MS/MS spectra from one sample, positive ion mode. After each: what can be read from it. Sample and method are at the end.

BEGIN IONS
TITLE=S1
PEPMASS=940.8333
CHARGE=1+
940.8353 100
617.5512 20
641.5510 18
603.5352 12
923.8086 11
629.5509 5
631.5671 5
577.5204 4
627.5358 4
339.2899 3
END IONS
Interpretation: The ion is C60H110NO6+. Likely class: Glycerolipids. (p = 0.98). Eluted at 10.7 min.
Peak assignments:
m/z 339.2899 C21H39O3+
m/z 603.5352 C39H71O4+
m/z 617.5512 C40H73O4+
m/z 627.5358 C41H71O4+
m/z 629.5509 C41H73O4+
m/z 631.5671 C41H75O4+
m/z 641.5510 C42H73O4+
m/z 923.8086 C60H107O6+ (loss of NH3)
m/z 940.8353 precursor

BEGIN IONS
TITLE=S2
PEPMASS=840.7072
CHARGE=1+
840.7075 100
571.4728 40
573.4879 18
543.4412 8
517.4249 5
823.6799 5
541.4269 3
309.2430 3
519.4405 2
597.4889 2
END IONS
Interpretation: Lipid: TG 50:6 (C53H90O6, [M+NH4]+). Sum composition; the individual chains are not resolved. Eluted at 9.8 min.
Peak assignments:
m/z 309.2430 C19H33O3+
m/z 517.4249 C33H57O4+
m/z 519.4405 C33H59O4+
m/z 541.4269 C35H57O4+
m/z 543.4412 C35H59O4+
m/z 571.4728 C37H63O4+
m/z 573.4879 C37H65O4+
m/z 597.4889 C39H65O4+
m/z 823.6799 C53H91O6+ (loss of NH3)
m/z 840.7075 precursor

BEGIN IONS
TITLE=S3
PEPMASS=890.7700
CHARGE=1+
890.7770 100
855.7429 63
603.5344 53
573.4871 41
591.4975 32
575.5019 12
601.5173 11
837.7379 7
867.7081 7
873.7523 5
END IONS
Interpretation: Tentative composition C55H104NO7+. Eluted at 9.3 min.
Peak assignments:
m/z 573.4871 C37H65O4+
m/z 575.5019 C37H67O4+
m/z 591.4975 C37H67O5+
m/z 601.5173 C39H69O4+
m/z 603.5344 C39H71O4+
m/z 855.7429 C55H99O6+ (loss of H2O + NH3)
m/z 873.7523 C55H101O7+ (loss of NH3)
m/z 890.7770 precursor

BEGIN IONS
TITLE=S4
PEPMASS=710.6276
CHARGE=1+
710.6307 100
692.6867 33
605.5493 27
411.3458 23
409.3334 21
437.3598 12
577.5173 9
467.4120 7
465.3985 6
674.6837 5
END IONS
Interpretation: Lipid: TG 40:1 (C43H80O6, [M+NH4]+). Eluted at 9.3 min.
Peak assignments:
m/z 409.3334 C25H45O4+
m/z 411.3458 C25H47O4+
m/z 437.3598 C27H49O4+
m/z 467.4120 C29H55O4+
m/z 577.5173 C37H69O4+
m/z 605.5493 C39H73O4+
m/z 710.6307 precursor

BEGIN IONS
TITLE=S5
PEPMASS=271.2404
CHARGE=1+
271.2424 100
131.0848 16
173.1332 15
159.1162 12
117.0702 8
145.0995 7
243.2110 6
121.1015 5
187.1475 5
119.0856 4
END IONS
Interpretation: The ion is C20H31+. (p = 1.00). Eluted at 10.6 min.
Peak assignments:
m/z 117.0702 C9H9+
m/z 119.0856 C9H11+
m/z 121.1015 C9H13+
m/z 131.0848 C10H11+
m/z 145.0995 C11H13+
m/z 159.1162 C12H15+
m/z 173.1332 C13H17+ (loss of C7H14)
m/z 187.1475 C14H19+ (loss of C6H12)
m/z 243.2110 C18H27+ (loss of C2H4)
m/z 271.2424 precursor

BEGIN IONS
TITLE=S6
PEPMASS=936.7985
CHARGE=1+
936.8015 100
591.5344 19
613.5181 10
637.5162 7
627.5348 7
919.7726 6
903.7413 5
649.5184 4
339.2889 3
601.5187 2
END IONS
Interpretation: triacylglycerol; TG 57:7; C60H102O6; [M+NH4]+. Eluted at 10.4 min.
Peak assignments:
m/z 339.2889 C21H39O3+
m/z 591.5344 C38H71O4+
m/z 601.5187 C39H69O4+
m/z 613.5181 C40H69O4+
m/z 627.5348 C41H71O4+
m/z 637.5162 C42H69O4+
m/z 649.5184 C43H69O4+
m/z 919.7726 C60H103O6+ (loss of NH3)
m/z 936.8015 precursor

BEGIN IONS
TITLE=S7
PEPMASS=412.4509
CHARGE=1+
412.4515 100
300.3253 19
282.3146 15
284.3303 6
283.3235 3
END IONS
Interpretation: Ion C27H58NO+, likely [M]+ of C27H58NO; structure open. (p = 0.92). Eluted at 9.1 min.
Peak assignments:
m/z 282.3146 C19H40N+
m/z 284.3303 C19H42N+
m/z 300.3253 C19H42NO+
m/z 412.4515 precursor

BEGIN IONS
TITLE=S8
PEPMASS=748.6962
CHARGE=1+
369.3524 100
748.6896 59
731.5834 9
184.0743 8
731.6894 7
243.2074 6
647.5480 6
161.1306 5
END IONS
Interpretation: CE 24:3, C51H86O2, [M+NH4]+; cholesteryl ester by its class-specific fragments. Double-bond position and branching are not determined. Eluted at 11.4 min.
Peak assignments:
m/z 369.3524 C27H45+
m/z 748.6896 precursor

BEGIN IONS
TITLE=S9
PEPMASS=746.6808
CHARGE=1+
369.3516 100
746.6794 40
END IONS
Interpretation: Lipid: CE 24:4 (C51H84O2, [M+NH4]+). Eluted at 11.1 min.
Peak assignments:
m/z 369.3516 C27H45+
m/z 746.6794 precursor

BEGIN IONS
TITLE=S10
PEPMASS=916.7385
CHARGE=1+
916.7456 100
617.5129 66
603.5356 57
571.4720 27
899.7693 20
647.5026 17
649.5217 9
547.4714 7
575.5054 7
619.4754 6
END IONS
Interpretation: Level 3: TG 56:10 | C59H94O6 | [M+NH4]+. Eluted at 9.8 min.
Peak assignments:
m/z 547.4714 C35H63O4+
m/z 571.4720 C37H63O4+
m/z 603.5356 C39H71O4+
m/z 617.5129 C39H69O5+
m/z 619.4754 C41H63O4+
m/z 647.5026 C43H67O4+
m/z 649.5217 C43H69O4+
m/z 916.7456 precursor

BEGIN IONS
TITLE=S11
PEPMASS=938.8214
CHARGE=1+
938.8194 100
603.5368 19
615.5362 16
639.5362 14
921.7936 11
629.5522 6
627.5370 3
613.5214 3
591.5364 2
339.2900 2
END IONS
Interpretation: The ion is C60H108NO6+. Likely class: Glycerolipids. (p = 0.99). Eluted at 10.5 min.
Peak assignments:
m/z 339.2900 C21H39O3+
m/z 613.5214 C40H69O4+
m/z 615.5362 C40H71O4+
m/z 627.5370 C41H71O4+
m/z 629.5522 C41H73O4+
m/z 639.5362 C42H71O4+
m/z 921.7936 C60H105O6+ (loss of NH3)
m/z 938.8194 precursor

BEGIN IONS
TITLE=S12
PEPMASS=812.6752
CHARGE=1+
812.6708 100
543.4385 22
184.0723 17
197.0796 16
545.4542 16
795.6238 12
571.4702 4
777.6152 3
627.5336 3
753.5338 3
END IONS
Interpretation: [M+NH4]+ of TG 48:6, C51H86O6 (rule-based lipid annotation). Eluted at 9.5 min.
Peak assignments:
m/z 197.0796 C10H13O4+
m/z 543.4385 C35H59O4+
m/z 545.4542 C35H61O4+
m/z 571.4702 C37H63O4+
m/z 627.5336 C41H71O4+
m/z 812.6708 precursor

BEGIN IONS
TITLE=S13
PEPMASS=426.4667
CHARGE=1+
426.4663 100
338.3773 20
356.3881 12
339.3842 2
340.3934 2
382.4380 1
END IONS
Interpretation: The ion is C28H60NO+. Likely class: Organonitrogen compounds. (p = 0.98). Eluted at 9.4 min.
Peak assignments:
m/z 338.3773 C23H48N+ (loss of C5H12O)
m/z 340.3934 C23H50N+ (loss of C5H10O)
m/z 356.3881 C23H50NO+ (loss of C5H10)
m/z 382.4380 C26H56N+ (loss of C2H4O)
m/z 426.4663 precursor

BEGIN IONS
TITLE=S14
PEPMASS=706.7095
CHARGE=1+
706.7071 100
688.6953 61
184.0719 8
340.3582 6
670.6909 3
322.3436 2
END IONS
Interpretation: Ion C46H92NO3+; neutral C46H91NO3, RDBE 2; structure open. Eluted at 9.4 min.
Peak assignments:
m/z 322.3436 C22H44N+
m/z 340.3582 C22H46NO+
m/z 688.6953 C46H90NO2+ (loss of H2O)
m/z 706.7071 precursor

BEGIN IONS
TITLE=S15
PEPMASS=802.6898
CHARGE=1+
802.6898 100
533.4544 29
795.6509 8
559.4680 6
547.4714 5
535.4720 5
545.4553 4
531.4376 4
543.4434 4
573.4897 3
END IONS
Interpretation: Ion C50H92NO6+, likely [M+NH4]+ of C50H88O6; structure open. (p = 0.91). Eluted at 9.7 min.
Peak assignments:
m/z 531.4376 C34H59O4+
m/z 533.4544 C34H61O4+
m/z 535.4720 C34H63O4+
m/z 543.4434 C35H59O4+
m/z 545.4553 C35H61O4+
m/z 547.4714 C35H63O4+
m/z 559.4680 C36H63O4+
m/z 573.4897 C37H65O4+
m/z 802.6898 precursor

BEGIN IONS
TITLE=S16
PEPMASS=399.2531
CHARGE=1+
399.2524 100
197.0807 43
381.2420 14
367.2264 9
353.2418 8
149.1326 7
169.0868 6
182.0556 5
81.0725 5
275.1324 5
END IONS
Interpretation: The ion is C25H35O4+. (p = 0.98). Eluted at 10.0 min.
Ranked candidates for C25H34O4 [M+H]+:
47% COC1=C(OC)C(=O)C(CCCCCCCCCCc2ccccc2)=C(C)C1=O
53% other
Peak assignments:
m/z 149.1326 C11H17+
m/z 169.0868 C9H13O3+
m/z 197.0807 C10H13O4+
m/z 367.2264 C24H31O3+ (loss of CH4O)
m/z 381.2420 C25H33O3+ (loss of H2O)
m/z 399.2524 precursor

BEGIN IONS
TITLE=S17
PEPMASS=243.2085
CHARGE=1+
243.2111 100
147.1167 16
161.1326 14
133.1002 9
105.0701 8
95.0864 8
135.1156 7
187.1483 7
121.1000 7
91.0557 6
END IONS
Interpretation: The ion is C18H27+. (p = 1.00). Eluted at 11.0 min.
Peak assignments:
m/z 95.0864 C7H11+
m/z 105.0701 C8H9+
m/z 121.1000 C9H13+
m/z 133.1002 C10H13+
m/z 135.1156 C10H15+
m/z 147.1167 C11H15+ (loss of C7H12)
m/z 161.1326 C12H17+ (loss of C6H10)
m/z 187.1483 C14H19+ (loss of C4H8)
m/z 243.2111 precursor

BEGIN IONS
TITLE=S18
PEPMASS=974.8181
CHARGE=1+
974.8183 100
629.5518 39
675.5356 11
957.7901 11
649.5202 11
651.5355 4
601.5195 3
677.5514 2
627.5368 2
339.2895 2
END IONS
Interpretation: Lipid: TG 60:9 (C63H104O6, [M+NH4]+). Only the total of carbons and double bonds is known. Eluted at 10.3 min.
Peak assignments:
m/z 339.2895 C21H39O3+
m/z 601.5195 C39H69O4+
m/z 627.5368 C41H71O4+
m/z 629.5518 C41H73O4+
m/z 649.5202 C43H69O4+
m/z 651.5355 C43H71O4+
m/z 675.5356 C45H71O4+
m/z 677.5514 C45H73O4+
m/z 957.7901 C63H105O6+ (loss of NH3)
m/z 974.8183 precursor

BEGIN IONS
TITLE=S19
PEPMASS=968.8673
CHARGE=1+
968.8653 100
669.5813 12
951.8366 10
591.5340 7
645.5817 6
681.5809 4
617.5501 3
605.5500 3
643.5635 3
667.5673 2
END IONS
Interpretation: triacylglycerol; TG 59:5; C62H110O6; [M+NH4]+. Eluted at 10.9 min.
Peak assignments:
m/z 591.5340 C38H71O4+
m/z 605.5500 C39H73O4+
m/z 617.5501 C40H73O4+
m/z 643.5635 C42H75O4+
m/z 645.5817 C42H77O4+
m/z 667.5673 C44H75O4+
m/z 669.5813 C44H77O4+
m/z 681.5809 C45H77O4+
m/z 951.8366 C62H111O6+ (loss of NH3)
m/z 968.8653 precursor

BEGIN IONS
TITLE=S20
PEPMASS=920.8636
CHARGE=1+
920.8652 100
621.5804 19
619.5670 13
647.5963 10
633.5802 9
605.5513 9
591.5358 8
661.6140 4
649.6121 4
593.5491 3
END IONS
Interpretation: Lipid: TG 55:1 (C58H110O6, [M+NH4]+). Eluted at 11.1 min.
Peak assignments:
m/z 591.5358 C38H71O4+
m/z 593.5491 C38H73O4+
m/z 605.5513 C39H73O4+
m/z 619.5670 C40H75O4+
m/z 621.5804 C40H77O4+
m/z 633.5802 C41H77O4+
m/z 647.5963 C42H79O4+
m/z 649.6121 C42H81O4+
m/z 661.6140 C43H81O4+
m/z 920.8652 precursor

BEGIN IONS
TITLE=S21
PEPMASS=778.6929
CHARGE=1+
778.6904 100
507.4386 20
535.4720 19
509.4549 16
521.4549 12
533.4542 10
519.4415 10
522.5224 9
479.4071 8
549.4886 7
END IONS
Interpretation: The ion is C48H92NO6+. Likely class: Glycerolipids. (p = 1.00). Eluted at 9.8 min.
Peak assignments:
m/z 479.4071 C30H55O4+
m/z 507.4386 C32H59O4+
m/z 509.4549 C32H61O4+
m/z 519.4415 C33H59O4+
m/z 521.4549 C33H61O4+
m/z 522.5224 C34H68NO2+
m/z 533.4542 C34H61O4+
m/z 535.4720 C34H63O4+
m/z 549.4886 C35H65O4+
m/z 778.6904 precursor

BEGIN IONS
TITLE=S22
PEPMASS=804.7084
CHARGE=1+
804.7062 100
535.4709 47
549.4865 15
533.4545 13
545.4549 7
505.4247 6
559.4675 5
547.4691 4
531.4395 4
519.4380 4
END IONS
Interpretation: [M+NH4]+ of TG 47:3, C50H90O6 (rule-based lipid annotation). Eluted at 9.9 min.
Peak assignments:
m/z 505.4247 C32H57O4+
m/z 519.4380 C33H59O4+
m/z 531.4395 C34H59O4+
m/z 533.4545 C34H61O4+
m/z 535.4709 C34H63O4+
m/z 545.4549 C35H61O4+
m/z 547.4691 C35H63O4+
m/z 549.4865 C35H65O4+
m/z 559.4675 C36H63O4+
m/z 804.7062 precursor

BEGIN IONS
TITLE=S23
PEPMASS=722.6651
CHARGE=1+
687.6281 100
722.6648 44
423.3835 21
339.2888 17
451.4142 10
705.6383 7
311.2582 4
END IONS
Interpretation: [M+NH4]+ of DG 42:2, C45H84O5 (rule-based lipid annotation). Eluted at 9.3 min.
Peak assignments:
m/z 311.2582 C19H35O3+
m/z 339.2888 C21H39O3+
m/z 423.3835 C27H51O3+
m/z 451.4142 C29H55O3+
m/z 687.6281 C45H83O4+ (loss of H2O + NH3)
m/z 705.6383 C45H85O5+ (loss of NH3)
m/z 722.6648 precursor

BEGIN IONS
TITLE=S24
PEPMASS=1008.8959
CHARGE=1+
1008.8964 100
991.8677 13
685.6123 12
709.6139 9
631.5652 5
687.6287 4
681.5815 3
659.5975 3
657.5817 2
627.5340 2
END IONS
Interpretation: Lipid: TG 62:6 (C65H114O6, [M+NH4]+). Eluted at 11.0 min.
Peak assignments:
m/z 627.5340 C41H71O4+
m/z 631.5652 C41H75O4+
m/z 657.5817 C43H77O4+
m/z 659.5975 C43H79O4+
m/z 681.5815 C45H77O4+
m/z 685.6123 C45H81O4+
m/z 687.6287 C45H83O4+
m/z 709.6139 C47H81O4+
m/z 991.8677 C65H115O6+ (loss of NH3)
m/z 1008.8964 precursor

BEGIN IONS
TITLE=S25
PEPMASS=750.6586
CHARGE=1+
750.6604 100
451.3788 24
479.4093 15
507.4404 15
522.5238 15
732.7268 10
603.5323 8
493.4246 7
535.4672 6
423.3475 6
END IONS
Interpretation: The ion is C46H88NO6+. (p = 0.99). Eluted at 9.4 min.
Peak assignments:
m/z 423.3475 C26H47O4+
m/z 451.3788 C28H51O4+
m/z 479.4093 C30H55O4+
m/z 493.4246 C31H57O4+
m/z 507.4404 C32H59O4+
m/z 522.5238 C34H68NO2+
m/z 535.4672 C34H63O4+
m/z 603.5323 C39H71O4+
m/z 750.6604 precursor

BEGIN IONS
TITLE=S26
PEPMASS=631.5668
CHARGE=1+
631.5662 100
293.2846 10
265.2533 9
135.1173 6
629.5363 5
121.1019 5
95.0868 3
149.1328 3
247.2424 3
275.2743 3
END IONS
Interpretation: Tentative composition C41H75O4+. Eluted at 10.8 min.
Peak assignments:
m/z 121.1019 C9H13+
m/z 135.1173 C10H15+
m/z 149.1328 C11H17+
m/z 247.2424 C18H31+
m/z 265.2533 C18H33O+
m/z 275.2743 C20H35+
m/z 293.2846 C20H37O+
m/z 631.5662 precursor

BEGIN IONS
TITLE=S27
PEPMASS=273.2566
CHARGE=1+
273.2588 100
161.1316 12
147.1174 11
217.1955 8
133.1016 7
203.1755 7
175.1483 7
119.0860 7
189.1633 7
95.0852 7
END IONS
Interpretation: The ion is C20H33+. (p = 1.00). Eluted at 10.9 min.
Peak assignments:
m/z 95.0852 C7H11+
m/z 119.0860 C9H11+
m/z 133.1016 C10H13+
m/z 147.1174 C11H15+
m/z 161.1316 C12H17+
m/z 175.1483 C13H19+ (loss of C7H14)
m/z 189.1633 C14H21+ (loss of C6H12)
m/z 217.1955 C16H25+ (loss of C4H8)
m/z 273.2588 precursor

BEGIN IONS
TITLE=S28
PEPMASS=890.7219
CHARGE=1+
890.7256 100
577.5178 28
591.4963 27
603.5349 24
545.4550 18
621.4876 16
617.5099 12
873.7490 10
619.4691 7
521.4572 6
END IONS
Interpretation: [M+NH4]+ of TG 54:9, C57H92O6 (rule-based lipid annotation). Eluted at 9.8 min.
Peak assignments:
m/z 521.4572 C33H61O4+
m/z 545.4550 C35H61O4+
m/z 577.5178 C37H69O4+
m/z 591.4963 C37H67O5+
m/z 603.5349 C39H71O4+
m/z 617.5099 C39H69O5+
m/z 619.4691 C41H63O4+
m/z 621.4876 C41H65O4+
m/z 890.7256 precursor

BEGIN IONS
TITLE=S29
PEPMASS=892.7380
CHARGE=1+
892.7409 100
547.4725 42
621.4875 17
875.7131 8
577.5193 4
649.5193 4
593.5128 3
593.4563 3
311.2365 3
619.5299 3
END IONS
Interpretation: triacylglycerol; TG 54:8; C57H94O6; [M+NH4]+. Eluted at 9.8 min.
Peak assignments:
m/z 311.2365 C22H31O+
m/z 547.4725 C35H63O4+
m/z 577.5193 C37H69O4+
m/z 593.4563 C39H61O4+
m/z 593.5128 C37H69O5+
m/z 619.5299 C39H71O5+
m/z 621.4875 C41H65O4+
m/z 649.5193 C43H69O4+
m/z 875.7131 C57H95O6+ (loss of NH3)
m/z 892.7409 precursor

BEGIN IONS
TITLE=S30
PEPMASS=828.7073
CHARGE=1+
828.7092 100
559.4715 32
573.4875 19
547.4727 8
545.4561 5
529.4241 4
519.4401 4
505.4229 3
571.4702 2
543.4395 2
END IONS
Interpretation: Level 3: TG 49:5 | C52H90O6 | [M+NH4]+. Eluted at 9.8 min.
Peak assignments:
m/z 505.4229 C32H57O4+
m/z 519.4401 C33H59O4+
m/z 529.4241 C34H57O4+
m/z 543.4395 C35H59O4+
m/z 545.4561 C35H61O4+
m/z 547.4727 C35H63O4+
m/z 559.4715 C36H63O4+
m/z 571.4702 C37H63O4+
m/z 573.4875 C37H65O4+
m/z 828.7092 precursor

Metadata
Species: Homo sapiens
Sample metadata: material: cells; strain: Huh7 Lok cell line; treatment: oleic acid; genotype: GCKR P446L variant overexpression; time: 24 h; medium: delipidated serum DMEM; dose: 200 uM; method: QTOF positive mode
Title: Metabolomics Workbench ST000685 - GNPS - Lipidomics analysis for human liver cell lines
